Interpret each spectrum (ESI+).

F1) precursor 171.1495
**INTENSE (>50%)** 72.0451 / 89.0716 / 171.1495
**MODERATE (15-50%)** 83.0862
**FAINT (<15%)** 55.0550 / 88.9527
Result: Fragment formulas: 89.0716 C3H9N2O+, 83.0862 C6H11+, 72.0451 C3H6NO+, 55.0550 C4H7+. Likely formula C9H18N2O ([M+H]+, ion C9H19N2O+). RT = 6.3 min.
Ranked candidates for C9H18N2O [M+H]+: 3-Cyclohexyl-1,1-dimethylurea, CN(C)C(=O)NC1CCCCC1 0.24; something else 0.76

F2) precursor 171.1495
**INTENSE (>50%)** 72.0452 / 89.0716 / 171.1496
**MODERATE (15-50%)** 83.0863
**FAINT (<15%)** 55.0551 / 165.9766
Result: Fragment formulas: 89.0716 C3H9N2O+, 83.0863 C6H11+, 72.0452 C3H6NO+. Likely formula C9H18N2O ([M+H]+, ion C9H19N2O+). RT = 6.4 min.
Ranked candidates for C9H18N2O [M+H]+: 3-Cyclohexyl-1,1-dimethylurea, CN(C)C(=O)NC1CCCCC1 0.24; something else 0.76

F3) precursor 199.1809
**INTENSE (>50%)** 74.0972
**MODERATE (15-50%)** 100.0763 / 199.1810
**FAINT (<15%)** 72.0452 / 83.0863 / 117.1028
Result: Peaks explained: 100.0763 C5H10NO+, 83.0863 C6H11+, 74.0972 C4H12N+, 72.0452 C3H6NO+. Likely formula C11H22N2O ([M+H]+, ion C11H23N2O+). Class: Organic carbonic acids and derivatives. RT = 6.3 min.
Ranked candidates for C11H22N2O [M+H]+: 3-cyclohexyl-1,1-diethylurea, CCN(CC)C(=O)NC1CCCCC1 0.20; something else 0.80

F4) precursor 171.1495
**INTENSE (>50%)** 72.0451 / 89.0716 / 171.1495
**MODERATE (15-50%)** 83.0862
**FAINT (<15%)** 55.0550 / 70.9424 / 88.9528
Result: Assigned ions: 89.0716 C3H9N2O+, 83.0862 C6H11+, 72.0451 C3H6NO+, 55.0550 C4H7+. Likely formula C9H18N2O ([M+H]+, ion C9H19N2O+). RT = 7.7 min.
Ranked candidates for C9H18N2O [M+H]+: 3-Cyclohexyl-1,1-dimethylurea, CN(C)C(=O)NC1CCCCC1 0.24; something else 0.76

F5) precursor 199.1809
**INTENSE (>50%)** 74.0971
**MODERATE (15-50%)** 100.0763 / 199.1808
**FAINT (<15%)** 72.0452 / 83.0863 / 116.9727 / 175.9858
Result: Fragment formulas: 100.0763 C5H10NO+, 83.0863 C6H11+, 74.0971 C4H12N+. Likely formula C11H22N2O ([M+H]+, ion C11H23N2O+). Class: Organic carbonic acids and derivatives. RT = 7.6 min.
Ranked candidates for C11H22N2O [M+H]+: 3-cyclohexyl-1,1-diethylurea, CCN(CC)C(=O)NC1CCCCC1 0.20; something else 0.80

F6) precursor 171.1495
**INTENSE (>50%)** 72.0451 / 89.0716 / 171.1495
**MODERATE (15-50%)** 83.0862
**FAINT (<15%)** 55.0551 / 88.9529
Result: Main product ions: 89.0716 C3H9N2O+, 72.0451 C3H6NO+. Likely formula C9H18N2O ([M+H]+, ion C9H19N2O+). RT = 6.6 min.
Ranked candidates for C9H18N2O [M+H]+: 3-Cyclohexyl-1,1-dimethylurea, CN(C)C(=O)NC1CCCCC1 0.24; something else 0.76

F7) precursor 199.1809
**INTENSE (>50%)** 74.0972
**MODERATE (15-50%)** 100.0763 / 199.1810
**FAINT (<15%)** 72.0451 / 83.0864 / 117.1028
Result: Fragment formulas: 100.0763 C5H10NO+, 74.0972 C4H12N+, 72.0451 C3H6NO+. Likely formula C11H22N2O ([M+H]+, ion C11H23N2O+). Class: Organic carbonic acids and derivatives. RT = 6.4 min.
Ranked candidates for C11H22N2O [M+H]+: 3-cyclohexyl-1,1-diethylurea, CCN(CC)C(=O)NC1CCCCC1 0.20; something else 0.80

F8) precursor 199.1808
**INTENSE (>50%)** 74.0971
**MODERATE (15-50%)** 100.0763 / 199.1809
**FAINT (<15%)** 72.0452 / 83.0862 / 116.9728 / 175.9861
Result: Fragments: 100.0763 C5H10NO+, 83.0862 C6H11+, 74.0971 C4H12N+. Likely formula C11H22N2O ([M+H]+, ion C11H23N2O+). Class: Organic carbonic acids and derivatives. RT = 7.1 min.
Ranked candidates for C11H22N2O [M+H]+: 3-cyclohexyl-1,1-diethylurea, CCN(CC)C(=O)NC1CCCCC1 0.20; something else 0.80

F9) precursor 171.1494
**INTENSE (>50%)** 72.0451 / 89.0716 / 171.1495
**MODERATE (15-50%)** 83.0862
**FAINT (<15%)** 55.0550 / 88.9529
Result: Peaks explained: 89.0716 C3H9N2O+, 83.0862 C6H11+, 72.0451 C3H6NO+, 55.0550 C4H7+. Likely formula C9H18N2O ([M+H]+, ion C9H19N2O+). RT = 6.9 min.
Ranked candidates for C9H18N2O [M+H]+: 3-Cyclohexyl-1,1-dimethylurea, CN(C)C(=O)NC1CCCCC1 0.24; something else 0.76

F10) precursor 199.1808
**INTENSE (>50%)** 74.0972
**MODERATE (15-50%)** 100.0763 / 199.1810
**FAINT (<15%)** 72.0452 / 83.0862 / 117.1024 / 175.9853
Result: Likely formula C11H22N2O ([M+H]+, ion C11H23N2O+). Class: Organic carbonic acids and derivatives. RT = 7.1 min.
Ranked candidates for C11H22N2O [M+H]+: 3-cyclohexyl-1,1-diethylurea, CCN(CC)C(=O)NC1CCCCC1 0.20; something else 0.80

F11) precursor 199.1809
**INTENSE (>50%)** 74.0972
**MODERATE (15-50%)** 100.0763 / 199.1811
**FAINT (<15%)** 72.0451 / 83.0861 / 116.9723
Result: Fragments: 100.0763 C5H10NO+, 83.0861 C6H11+, 74.0972 C4H12N+, 72.0451 C3H6NO+. Likely formula C11H22N2O ([M+H]+, ion C11H23N2O+). Class: Organic carbonic acids and derivatives. RT = 7.4 min.
Ranked candidates for C11H22N2O [M+H]+: 3-cyclohexyl-1,1-diethylurea, CCN(CC)C(=O)NC1CCCCC1 0.20; something else 0.80

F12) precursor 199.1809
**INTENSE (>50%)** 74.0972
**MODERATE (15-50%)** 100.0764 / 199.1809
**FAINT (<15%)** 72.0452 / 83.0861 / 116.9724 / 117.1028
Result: Fragment formulas: 100.0764 C5H10NO+, 83.0861 C6H11+, 74.0972 C4H12N+, 72.0452 C3H6NO+. Likely formula C11H22N2O ([M+H]+, ion C11H23N2O+). Class: Organic carbonic acids and derivatives. RT = 6.4 min.
Ranked candidates for C11H22N2O [M+H]+: 3-cyclohexyl-1,1-diethylurea, CCN(CC)C(=O)NC1CCCCC1 0.20; something else 0.80

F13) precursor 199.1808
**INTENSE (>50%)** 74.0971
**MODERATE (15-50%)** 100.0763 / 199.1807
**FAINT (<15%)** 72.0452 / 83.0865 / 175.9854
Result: Peaks explained: 100.0763 C5H10NO+, 83.0865 C6H11+, 74.0971 C4H12N+, 72.0452 C3H6NO+. Likely formula C11H22N2O ([M+H]+, ion C11H23N2O+). Class: Organic carbonic acids and derivatives. RT = 7.7 min.
Ranked candidates for C11H22N2O [M+H]+: 3-cyclohexyl-1,1-diethylurea, CCN(CC)C(=O)NC1CCCCC1 0.20; something else 0.80

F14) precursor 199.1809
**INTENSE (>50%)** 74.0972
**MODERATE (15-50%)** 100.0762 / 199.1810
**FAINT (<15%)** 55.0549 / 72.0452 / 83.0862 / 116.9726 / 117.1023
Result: Peaks explained: 100.0762 C5H10NO+, 74.0972 C4H12N+. Likely formula C11H22N2O ([M+H]+, ion C11H23N2O+). Class: Organic carbonic acids and derivatives. RT = 6.2 min.
Ranked candidates for C11H22N2O [M+H]+: 3-cyclohexyl-1,1-diethylurea, CCN(CC)C(=O)NC1CCCCC1 0.20; something else 0.80

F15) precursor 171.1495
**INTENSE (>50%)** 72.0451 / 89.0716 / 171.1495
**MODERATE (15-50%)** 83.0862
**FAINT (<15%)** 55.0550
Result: Fragment formulas: 89.0716 C3H9N2O+, 83.0862 C6H11+, 72.0451 C3H6NO+. Likely formula C9H18N2O ([M+H]+, ion C9H19N2O+). RT = 7.8 min.
Ranked candidates for C9H18N2O [M+H]+: 3-Cyclohexyl-1,1-dimethylurea, CN(C)C(=O)NC1CCCCC1 0.24; something else 0.76

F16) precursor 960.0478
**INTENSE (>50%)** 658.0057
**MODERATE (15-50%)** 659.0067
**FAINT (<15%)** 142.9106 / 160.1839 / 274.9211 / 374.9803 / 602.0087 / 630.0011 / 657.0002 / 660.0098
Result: No confident match or formula. RT = 7.8 min

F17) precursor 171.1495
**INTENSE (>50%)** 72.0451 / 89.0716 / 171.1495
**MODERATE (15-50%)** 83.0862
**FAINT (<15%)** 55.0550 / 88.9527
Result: Peaks explained: 89.0716 C3H9N2O+, 83.0862 C6H11+, 72.0451 C3H6NO+, 55.0550 C4H7+. Likely formula C9H18N2O ([M+H]+, ion C9H19N2O+). RT = 6.8 min.
Ranked candidates for C9H18N2O [M+H]+: 3-Cyclohexyl-1,1-dimethylurea, CN(C)C(=O)NC1CCCCC1 0.24; something else 0.76

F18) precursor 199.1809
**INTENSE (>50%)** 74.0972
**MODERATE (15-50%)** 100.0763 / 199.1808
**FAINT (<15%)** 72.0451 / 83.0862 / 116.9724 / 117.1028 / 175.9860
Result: Main product ions: 100.0763 C5H10NO+, 83.0862 C6H11+, 74.0972 C4H12N+, 72.0451 C3H6NO+. Likely formula C11H22N2O ([M+H]+, ion C11H23N2O+). Class: Organic carbonic acids and derivatives. RT = 7.5 min.
Ranked candidates for C11H22N2O [M+H]+: 3-cyclohexyl-1,1-diethylurea, CCN(CC)C(=O)NC1CCCCC1 0.20; something else 0.80

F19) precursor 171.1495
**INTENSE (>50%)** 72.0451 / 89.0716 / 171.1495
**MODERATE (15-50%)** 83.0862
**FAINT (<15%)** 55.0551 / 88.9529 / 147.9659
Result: Peaks explained: 89.0716 C3H9N2O+, 83.0862 C6H11+, 72.0451 C3H6NO+, 55.0551 C4H7+. Likely formula C9H18N2O ([M+H]+, ion C9H19N2O+). RT = 7.6 min.
Ranked candidates for C9H18N2O [M+H]+: 3-Cyclohexyl-1,1-dimethylurea, CN(C)C(=O)NC1CCCCC1 0.24; something else 0.76

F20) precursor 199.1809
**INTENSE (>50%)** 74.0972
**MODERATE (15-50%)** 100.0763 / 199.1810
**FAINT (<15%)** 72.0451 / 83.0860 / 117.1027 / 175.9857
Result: Main product ions: 100.0763 C5H10NO+, 83.0860 C6H11+, 74.0972 C4H12N+, 72.0451 C3H6NO+. Likely formula C11H22N2O ([M+H]+, ion C11H23N2O+). Class: Organic carbonic acids and derivatives. RT = 6.7 min.
Ranked candidates for C11H22N2O [M+H]+: 3-cyclohexyl-1,1-diethylurea, CCN(CC)C(=O)NC1CCCCC1 0.20; something else 0.80

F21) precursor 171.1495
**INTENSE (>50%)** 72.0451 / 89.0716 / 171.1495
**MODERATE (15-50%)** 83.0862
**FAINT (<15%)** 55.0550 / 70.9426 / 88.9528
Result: Fragments: 89.0716 C3H9N2O+, 83.0862 C6H11+, 72.0451 C3H6NO+. Likely formula C9H18N2O ([M+H]+, ion C9H19N2O+). RT = 6.5 min.
Ranked candidates for C9H18N2O [M+H]+: 3-Cyclohexyl-1,1-dimethylurea, CN(C)C(=O)NC1CCCCC1 0.24; something else 0.76

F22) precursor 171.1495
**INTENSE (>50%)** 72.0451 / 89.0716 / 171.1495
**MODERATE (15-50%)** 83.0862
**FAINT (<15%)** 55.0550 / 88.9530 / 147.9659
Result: Likely formula C9H18N2O ([M+H]+, ion C9H19N2O+). RT = 7.1 min.
Ranked candidates for C9H18N2O [M+H]+: 3-Cyclohexyl-1,1-dimethylurea, CN(C)C(=O)NC1CCCCC1 0.24; something else 0.76

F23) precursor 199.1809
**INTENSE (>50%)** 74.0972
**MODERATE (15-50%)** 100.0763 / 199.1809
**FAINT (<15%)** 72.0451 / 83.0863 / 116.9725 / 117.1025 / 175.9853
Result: Fragments: 100.0763 C5H10NO+, 74.0972 C4H12N+. Likely formula C11H22N2O ([M+H]+, ion C11H23N2O+). Class: Organic carbonic acids and derivatives. RT = 6.5 min.
Ranked candidates for C11H22N2O [M+H]+: 3-cyclohexyl-1,1-diethylurea, CCN(CC)C(=O)NC1CCCCC1 0.20; something else 0.80

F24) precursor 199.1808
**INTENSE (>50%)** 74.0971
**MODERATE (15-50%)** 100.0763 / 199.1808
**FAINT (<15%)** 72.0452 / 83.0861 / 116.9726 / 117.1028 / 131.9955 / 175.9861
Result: Likely formula C11H22N2O ([M+H]+, ion C11H23N2O+). Class: Organic carbonic acids and derivatives. RT = 7.2 min.
Ranked candidates for C11H22N2O [M+H]+: 3-cyclohexyl-1,1-diethylurea, CCN(CC)C(=O)NC1CCCCC1 0.20; something else 0.80

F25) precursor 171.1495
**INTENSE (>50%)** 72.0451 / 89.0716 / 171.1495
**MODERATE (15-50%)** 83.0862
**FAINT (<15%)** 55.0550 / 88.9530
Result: Assigned ions: 89.0716 C3H9N2O+, 83.0862 C6H11+, 72.0451 C3H6NO+. Likely formula C9H18N2O ([M+H]+, ion C9H19N2O+). RT = 7.4 min.
Ranked candidates for C9H18N2O [M+H]+: 3-Cyclohexyl-1,1-dimethylurea, CN(C)C(=O)NC1CCCCC1 0.24; something else 0.76

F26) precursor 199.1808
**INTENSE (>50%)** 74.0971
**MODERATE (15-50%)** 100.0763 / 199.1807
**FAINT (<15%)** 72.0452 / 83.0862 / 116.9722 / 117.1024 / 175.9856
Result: Main product ions: 100.0763 C5H10NO+, 83.0862 C6H11+, 74.0971 C4H12N+, 72.0452 C3H6NO+. Likely formula C11H22N2O ([M+H]+, ion C11H23N2O+). Class: Organic carbonic acids and derivatives. RT = 7.0 min.
Ranked candidates for C11H22N2O [M+H]+: 3-cyclohexyl-1,1-diethylurea, CCN(CC)C(=O)NC1CCCCC1 0.20; something else 0.80

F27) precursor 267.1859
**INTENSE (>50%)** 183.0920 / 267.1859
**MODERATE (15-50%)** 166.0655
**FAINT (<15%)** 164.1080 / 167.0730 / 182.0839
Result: Fragments: 183.0920 C12H11N2+, 166.0655 C12H8N+. The ion is C18H23N2+. RT = 7.7 min.
Ranked candidates for C18H22N2 [M+H]+: CC(C)CC(C)N=C1C=CC(=Nc2ccccc2)C=C1 0.27; CCC(C)C(C)N=C1C=CC(=Nc2ccccc2)C=C1 0.04; something else 0.69

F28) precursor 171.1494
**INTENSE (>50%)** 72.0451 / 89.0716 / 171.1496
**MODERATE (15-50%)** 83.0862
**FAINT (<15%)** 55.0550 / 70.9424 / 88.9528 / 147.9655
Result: Likely formula C9H18N2O ([M+H]+, ion C9H19N2O+). RT = 7.2 min.
Ranked candidates for C9H18N2O [M+H]+: 3-Cyclohexyl-1,1-dimethylurea, CN(C)C(=O)NC1CCCCC1 0.24; something else 0.76

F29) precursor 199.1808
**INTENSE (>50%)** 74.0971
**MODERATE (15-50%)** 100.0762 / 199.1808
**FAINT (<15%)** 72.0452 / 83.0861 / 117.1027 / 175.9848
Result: Fragment formulas: 100.0762 C5H10NO+, 74.0971 C4H12N+. Likely formula C11H22N2O ([M+H]+, ion C11H23N2O+). Class: Organic carbonic acids and derivatives. RT = 7.3 min.
Ranked candidates for C11H22N2O [M+H]+: 3-cyclohexyl-1,1-diethylurea, CCN(CC)C(=O)NC1CCCCC1 0.20; something else 0.80

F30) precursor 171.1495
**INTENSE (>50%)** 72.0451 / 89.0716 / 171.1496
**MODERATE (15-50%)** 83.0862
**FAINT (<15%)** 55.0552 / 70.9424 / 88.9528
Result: Peaks explained: 89.0716 C3H9N2O+, 83.0862 C6H11+, 72.0451 C3H6NO+, 55.0552 C4H7+. Likely formula C9H18N2O ([M+H]+, ion C9H19N2O+). RT = 7.0 min.
Ranked candidates for C9H18N2O [M+H]+: 3-Cyclohexyl-1,1-dimethylurea, CN(C)C(=O)NC1CCCCC1 0.24; something else 0.76

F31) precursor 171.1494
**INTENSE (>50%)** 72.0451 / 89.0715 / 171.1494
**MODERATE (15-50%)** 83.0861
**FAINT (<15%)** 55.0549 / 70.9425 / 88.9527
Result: Likely formula C9H18N2O ([M+H]+, ion C9H19N2O+). RT = 7.3 min.
Ranked candidates for C9H18N2O [M+H]+: 3-Cyclohexyl-1,1-dimethylurea, CN(C)C(=O)NC1CCCCC1 0.24; something else 0.76

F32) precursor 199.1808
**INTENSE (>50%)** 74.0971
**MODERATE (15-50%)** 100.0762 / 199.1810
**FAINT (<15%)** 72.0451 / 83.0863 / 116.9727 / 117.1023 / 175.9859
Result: Fragment formulas: 100.0762 C5H10NO+, 74.0971 C4H12N+, 72.0451 C3H6NO+. Likely formula C11H22N2O ([M+H]+, ion C11H23N2O+). Class: Organic carbonic acids and derivatives. RT = 6.8 min.
Ranked candidates for C11H22N2O [M+H]+: 3-cyclohexyl-1,1-diethylurea, CCN(CC)C(=O)NC1CCCCC1 0.20; something else 0.80

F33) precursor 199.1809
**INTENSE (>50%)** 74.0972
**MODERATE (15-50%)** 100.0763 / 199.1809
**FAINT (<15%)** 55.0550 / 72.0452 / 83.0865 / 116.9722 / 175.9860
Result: Main product ions: 100.0763 C5H10NO+, 83.0865 C6H11+, 74.0972 C4H12N+, 72.0452 C3H6NO+. Likely formula C11H22N2O ([M+H]+, ion C11H23N2O+). Class: Organic carbonic acids and derivatives. RT = 6.6 min.
Ranked candidates for C11H22N2O [M+H]+: 3-cyclohexyl-1,1-diethylurea, CCN(CC)C(=O)NC1CCCCC1 0.20; something else 0.80

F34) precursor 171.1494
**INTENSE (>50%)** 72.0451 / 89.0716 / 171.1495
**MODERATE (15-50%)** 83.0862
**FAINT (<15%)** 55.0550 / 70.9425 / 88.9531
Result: Fragments: 89.0716 C3H9N2O+, 83.0862 C6H11+, 72.0451 C3H6NO+. Likely formula C9H18N2O ([M+H]+, ion C9H19N2O+). RT = 7.1 min.
Ranked candidates for C9H18N2O [M+H]+: 3-Cyclohexyl-1,1-dimethylurea, CN(C)C(=O)NC1CCCCC1 0.24; something else 0.76

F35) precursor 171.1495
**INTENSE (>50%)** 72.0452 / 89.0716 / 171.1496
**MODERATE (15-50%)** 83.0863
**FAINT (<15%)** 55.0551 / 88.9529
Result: Main product ions: 89.0716 C3H9N2O+, 83.0863 C6H11+, 72.0452 C3H6NO+, 55.0551 C4H7+. Likely formula C9H18N2O ([M+H]+, ion C9H19N2O+). RT = 6.4 min.
Ranked candidates for C9H18N2O [M+H]+: 3-Cyclohexyl-1,1-dimethylurea, CN(C)C(=O)NC1CCCCC1 0.24; something else 0.76

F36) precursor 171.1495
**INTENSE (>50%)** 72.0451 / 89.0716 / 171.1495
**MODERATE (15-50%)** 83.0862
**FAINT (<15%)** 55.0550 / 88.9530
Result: Assigned ions: 89.0716 C3H9N2O+, 72.0451 C3H6NO+. Likely formula C9H18N2O ([M+H]+, ion C9H19N2O+). RT = 6.7 min.
Ranked candidates for C9H18N2O [M+H]+: 3-Cyclohexyl-1,1-dimethylurea, CN(C)C(=O)NC1CCCCC1 0.24; something else 0.76

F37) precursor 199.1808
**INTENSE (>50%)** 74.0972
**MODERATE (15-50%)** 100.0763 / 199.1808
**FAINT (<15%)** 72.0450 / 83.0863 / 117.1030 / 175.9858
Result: Main product ions: 100.0763 C5H10NO+, 83.0863 C6H11+, 74.0972 C4H12N+, 72.0450 C3H6NO+. Likely formula C11H22N2O ([M+H]+, ion C11H23N2O+). Class: Organic carbonic acids and derivatives. RT = 6.9 min.
Ranked candidates for C11H22N2O [M+H]+: 3-cyclohexyl-1,1-diethylurea, CCN(CC)C(=O)NC1CCCCC1 0.20; something else 0.80

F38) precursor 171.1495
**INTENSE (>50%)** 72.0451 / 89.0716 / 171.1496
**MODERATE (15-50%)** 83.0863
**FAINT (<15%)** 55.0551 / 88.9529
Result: Assigned ions: 89.0716 C3H9N2O+, 83.0863 C6H11+, 72.0451 C3H6NO+. Likely formula C9H18N2O ([M+H]+, ion C9H19N2O+). RT = 7.5 min.
Ranked candidates for C9H18N2O [M+H]+: 3-Cyclohexyl-1,1-dimethylurea, CN(C)C(=O)NC1CCCCC1 0.24; something else 0.76

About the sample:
Mass spectrometer: Q Exactive HF
Run type: standard
Material: PAINS compound standards
Study: Native Metabolomics - Chymotrypsin Binding Validation Experiments
MassIVE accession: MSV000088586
